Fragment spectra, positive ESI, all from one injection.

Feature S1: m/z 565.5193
strong (>30%): 265.2508 [C18H33O+] 283.2618 [C18H35O2+]
medium (5-30%): 247.2417 [C18H31+] 529.4960 [C36H65O2+] 266.2530 284.2659 547.5085 [C36H67O3+] 135.1164 [C10H15+] 153.1277 [C10H17O+] 121.1006 [C9H13+] 149.1332 109.1007 [C8H13+] 95.0852 [C7H11+] 181.1578 [C12H21O+] 199.1683 [C12H23O2+] 177.1631 [C13H21+] 213.1841 [C13H25O2+] 163.1474 [C12H19+] 83.0851 [C6H11+] 167.1422 [C11H19O+] 139.1095 195.1719
weak (<5%): 125.0953 [C8H13O+] 530.4984 185.1512 248.2419 85.1013 97.1003 111.1177 143.1063 548.5113 191.1796 81.0692 157.1209 137.1312 223.2089
Result: Composition C36H69O4+; not identified further. Class: Fatty Acyls. tR 8.0 min.

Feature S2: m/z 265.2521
strong (>30%): 265.2515 [C18H33O+ precursor]
medium (5-30%): 247.2402 [C18H31+] 95.0849 [C7H11+] 163.1485 [C12H19+] 97.1001 [C7H13+] 109.1004 [C8H13+] 135.1168 [C10H15+] 111.1153 [C8H15+] 121.0995
weak (<5%): 83.0847 [C6H11+] 123.1184 81.0688 [C6H9+] 149.1336 93.0712 212.8256 137.1299 113.0958 [C7H13O+] 139.1127 85.0636 [C5H9O+] 124.1255 177.1676 180.9694 84.0926 259.1187 248.2472 86.1024 151.1499 182.1985 96.9449 108.0886 179.1805 125.1302 82.0725 249.2522 96.0877 97.0679
Result: Composition C18H33O+; not identified further. Co-elutes with S1, which gives this ion as a fragment: possibly formed in the source. tR 8.0 min.

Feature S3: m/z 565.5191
strong (>30%): 265.2510 [C18H33O+] 283.2621 [C18H35O2+]
medium (5-30%): 247.2417 [C18H31+] 266.2556 284.2648 529.4984 [C36H65O2+] 547.5079 [C36H67O3+] 135.1167 [C10H15+] 121.0999 [C9H13+] 97.1010 [C7H13+] 149.1308 [C11H17+] 83.0847 [C6H11+] 95.0848 [C7H11+] 163.1464 [C12H19+] 139.1111 [C9H15O+]
weak (<5%): 177.1638 [C13H21+] 153.1272 [C10H17O+] 530.4984 548.5153 143.1066 [C8H15O2+] 199.1696 [C12H23O2+] 171.1382 [C10H19O2+] 109.1002 [C8H13+] 248.2442 185.1531 213.1854 167.1425 227.1985 181.1585 111.1165 191.1787 85.1007 81.0709 125.0956 151.1486 115.0749
Result: Composition C36H69O4+; not identified further. Class: Fatty Acyls. tR 8.0 min.

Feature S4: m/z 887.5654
strong (>30%): 627.5344 [C41H71O4+] 628.5396
medium (5-30%): 629.5467 [C41H73O4+] 341.3088 283.0159 [C15H8O4P+] 623.4972 885.5453 630.5618 624.5061 184.0701
weak (<5%): 625.5182 262.0518 631.5593 627.4390 203.1788 267.2703 371.2215 342.3069 91.0549 887.5524 85.0996 95.0891 191.1874 315.2679 335.0610 885.0323 627.8876 883.5267 197.0654 336.2238 90.9765 554.1985 884.5341 606.5467 628.2800 629.4142
Result: Likely formula C47H83O13P ([M+H]+, ion C47H84O13P+). tR 7.9 min.

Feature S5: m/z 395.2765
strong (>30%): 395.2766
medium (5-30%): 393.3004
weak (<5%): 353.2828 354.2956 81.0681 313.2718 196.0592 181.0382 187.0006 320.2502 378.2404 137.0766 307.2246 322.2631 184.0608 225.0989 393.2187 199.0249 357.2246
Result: No confident match or formula. tR 8.0 min.

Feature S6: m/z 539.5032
strong (>30%): 265.2522 [C18H33O+] 283.2624 [C18H35O2+] 257.2453 [C16H33O2+]
medium (5-30%): 239.2373 [C16H31O+] 266.2556 247.2410 [C18H31+] 503.4829 [C34H63O2+] 284.2623 521.4877 [C34H65O3+] 371.1066 85.1008 [C6H13+] 97.1006 [C7H13+] 537.2720 275.2578 [C16H35O3+] 355.0739 135.1171 [C10H15+] 95.0845 [C7H11+] 258.2498 157.1181
weak (<5%): 185.1545 285.0092 171.1415 223.0652 299.0629 372.1057 125.1330 [C9H17+] 153.1271 [C10H17O+] 163.1464 [C12H19+] 195.1728 [C13H23O+] 297.0779 123.1159 139.1137 399.2704 522.4952 504.4872 137.1333
Result: Composition C34H67O4+; not identified further. Class: Fatty Acyls. tR 8.0 min.

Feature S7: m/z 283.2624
strong (>30%): 265.2520 [C18H33O+] 283.2621 [C18H35O2+ precursor] 247.2414 [C18H31+]
medium (5-30%): 135.1170 [C10H15+] 149.1319 [C11H17+] 85.1009 [C6H13+] 153.1273 [C10H17O+] 181.1576 [C12H21O+] 157.1220 [C9H17O2+] 163.1481 139.1113 [C9H15O+] 266.2527 97.1007 [C7H13+] 143.1049 83.0855 [C6H11+] 167.1422 [C11H19O+] 121.1014 [C9H13+] 177.1628 125.0951 [C8H13O+] 213.1844 [C13H25O2+] 129.0901 [C7H13O2+] 199.1673 [C12H23O2+] 171.1363 [C10H19O2+] 195.1730 [C13H23O+] 191.1783 209.1898 [C14H25O+] 95.0850 [C7H11+] 109.0986 81.0697 [C6H9+] 223.2027 123.1148 115.0762 97.0629 141.1629 [C10H21+] 111.0808 [C7H11O+] 248.2430
Result: Composition C18H35O2+; not identified further. tR 8.0 min.

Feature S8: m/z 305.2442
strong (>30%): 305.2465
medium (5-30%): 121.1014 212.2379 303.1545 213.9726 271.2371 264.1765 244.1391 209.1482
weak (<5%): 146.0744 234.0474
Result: Not annotated. tR 7.9 min.

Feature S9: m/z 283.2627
strong (>30%): 265.2511 [C18H33O+] 247.2365 153.1263 [C10H17O+] 283.2590 [C18H35O2+ precursor]
medium (5-30%): 95.0862 [C7H11+] 139.1106 [C9H15O+] 121.0994 149.1337 213.1851 [C13H25O2+] 266.2518 185.1493 167.1449 135.1162 [C10H15+] 83.0849 [C6H11+] 93.0680 143.1044 85.1014 [C6H13+] 181.1589 [C12H21O+] 99.1146 125.1003 199.1694 [C12H23O2+] 97.0991 157.1216 [C9H17O2+] 163.1483 127.1429 137.1295 206.1953 109.0997 [C8H13+] 111.0825 209.1852 205.2144 247.2052 126.0970 81.0709 151.1487 248.2419
Result: Composition C18H35O2+; not identified further. tR 7.9 min.

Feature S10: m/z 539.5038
strong (>30%): 265.2522 [C18H33O+] 283.2632 [C18H35O2+] 257.2470 [C16H33O2+] 239.2370 [C16H31O+]
medium (5-30%): 266.2557 284.2659 247.2405 [C18H31+] 503.4798 [C34H63O2+] 537.2835 85.1021 95.0846 [C7H11+] 275.2568 [C16H35O3+] 185.1550 149.1316 [C11H17+] 181.1573 [C12H21O+] 135.1167 [C10H15+] 123.1155 [C9H15+] 213.1852 [C13H25O2+] 137.1313 [C10H17+]
weak (<5%): 109.1022 521.4932 [C34H65O3+] 258.2486 83.0854 248.2466 199.1684 81.0685 121.0991 151.1463 165.1622 227.1993 171.1367 143.1073 125.1353 504.4951 111.0781 131.1099
Result: Composition C34H67O4+; not identified further. tR 7.9 min.

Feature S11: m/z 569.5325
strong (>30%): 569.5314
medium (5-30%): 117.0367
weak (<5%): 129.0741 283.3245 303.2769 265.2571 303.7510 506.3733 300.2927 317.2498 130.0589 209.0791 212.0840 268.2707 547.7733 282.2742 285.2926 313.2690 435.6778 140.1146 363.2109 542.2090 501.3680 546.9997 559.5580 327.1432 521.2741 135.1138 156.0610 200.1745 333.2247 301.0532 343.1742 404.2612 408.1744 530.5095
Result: Unassigned. tR 7.9 min.

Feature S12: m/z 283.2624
strong (>30%): 265.2508 [C18H33O+] 247.2412 [C18H31+] 283.2609 [C18H35O2+ precursor]
medium (5-30%): 135.1166 [C10H15+] 121.1003 [C9H13+] 266.2563 167.1428 [C11H19O+] 181.1564 248.2437 149.1315 [C11H17+] 115.0757 [C6H11O2+] 139.1088 125.0951 [C8H13O+] 109.0998 [C8H13+] 83.0839 153.1252 111.0799 [C7H11O+] 95.0848 [C7H11+] 185.1553 177.1620 163.1484 143.1054 [C8H15O2+] 85.1003 [C6H13+] 227.1976 195.1735 [C13H23O+] 171.1395 213.1823 81.0694 [C6H9+] 107.0843 [C8H11+] 129.0889 97.1009 [C7H13+] 99.1174 [C7H15+] 113.1341 111.1183 157.1215 [C9H17O2+] 191.1775
Result: Composition C18H35O2+; not identified further. tR 8.0 min.

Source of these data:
Organism: Mus musculus
Instrument: maXis
Sample: health: autism spectrum disorder model
Data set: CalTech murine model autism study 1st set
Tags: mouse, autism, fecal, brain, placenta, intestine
